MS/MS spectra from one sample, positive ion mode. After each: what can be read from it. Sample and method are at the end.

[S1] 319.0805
71.049 2
99.044 11 C5H7O2+
101.060 3
119.049 2
123.044 15 C7H7O2+
147.044 18 C9H7O2+
165.054 15 C9H9O3+
167.034 100 C8H7O4+
168.037 5
179.033 3
183.101 2
197.044 3
283.154 4
319.082 6 C16H15O7+ precursor
Call: C16H15O7+; most likely C16H14O7 as [M+H]+. No structure assigned. Likely class: Flavonoids. RT 3.4 min.
Candidates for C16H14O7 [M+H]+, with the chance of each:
- 0.09 O=Cc1c(O)cc(O)c2c1OC(c1ccc(O)c(O)c1)C(O)C2
- 0.08 O=Cc1c(O)cc2c(c1O)CC(O)C(c1ccc(O)c(O)c1)O2
- 0.83 none of these

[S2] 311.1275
71.049 7 C4H7O+
95.049 7 C6H7O+
99.044 12 C5H7O2+
107.085 9 C8H11+
109.065 8 C7H9O+
123.080 7 C8H11O+
125.096 13
153.091 7 C9H13O2+
199.075 12 C13H11O2+
211.075 59 C14H11O2+
219.080 11 C16H11O+
225.091 13 C15H13O2+
237.091 100 C16H13O2+
238.094 11
241.085 10 C15H13O3+
249.091 11 C17H13O2+
251.106 9 C17H15O2+
265.121 7
275.106 20 C19H15O2+
293.113 17
293.174 7
311.127 35 C19H19O4+ precursor
Call: Tentative composition C19H19O4+. May be an in-source fragment. RT 3.4 min.

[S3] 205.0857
103.054 3
109.065 3
115.054 6 C9H7+
117.070 32 C9H9+
118.073 2
145.064 90 C10H9O+
145.101 2
146.068 6
155.060 8
159.116 2
161.059 4 C10H9O2+
163.111 2
173.059 100 C11H9O2+
174.063 7
190.062 4
205.086 32 C12H13O3+ precursor
Call: Ion formula C12H13O3+; adduct and structure open. RT 3.4 min.

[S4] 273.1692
67.054 33 C5H7+
71.049 26 C4H7O+
81.070 10 C6H9+
83.049 48 C5H7O+
95.085 9 C7H11+
99.044 39 C5H7O2+
101.060 27 C5H9O2+
109.101 68 C8H13+
119.085 11 C9H11+
121.101 14 C9H13+
137.096 17 C9H13O+
139.112 55 C9H15O+
155.106 9 C9H15O2+
157.122 26 C9H17O2+
173.069 30
173.117 25 C9H17O3+
174.077 27
225.148 34 C13H21O3+
233.076 8
251.087 19
255.158 8 C14H23O4+
273.170 100 C14H25O5+ precursor
Call: Ion formula C14H25O5+; adduct and structure open. RT 3.5 min.

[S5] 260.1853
71.049 10 C4H7O+
93.070 4
95.085 4 C7H11+
97.065 3
99.044 11 C5H7O2+
107.085 3
109.065 3
119.085 3
133.101 3
137.096 24 C9H13O+
142.159 3
147.117 3
149.096 9 C10H13O+
155.107 4
165.127 5 C11H17O+
189.127 9 C13H17O+
204.195 4 C11H26NO2+
207.138 100 C13H19O2+
208.141 9
219.065 3
225.148 83 C13H21O3+
226.151 7
Call: C13H26NO4+; most likely C13H22O4 as [M+NH4]+. No structure assigned. RT 3.4 min.

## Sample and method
Source given for the study: built environment
Acquired on: Q Exactive
Preparation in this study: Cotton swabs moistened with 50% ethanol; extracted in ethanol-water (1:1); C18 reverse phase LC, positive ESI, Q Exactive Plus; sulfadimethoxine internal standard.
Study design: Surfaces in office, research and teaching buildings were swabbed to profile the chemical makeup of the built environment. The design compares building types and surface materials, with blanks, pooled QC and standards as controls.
Setting: office building
Extract: 50% ethanol
Method: C18 positive ESI Q Exactive Plus
Surface location: floor_addIfOfficeOrLab
Material: linoleum surface swab
Project: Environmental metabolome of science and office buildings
Keywords: built environment
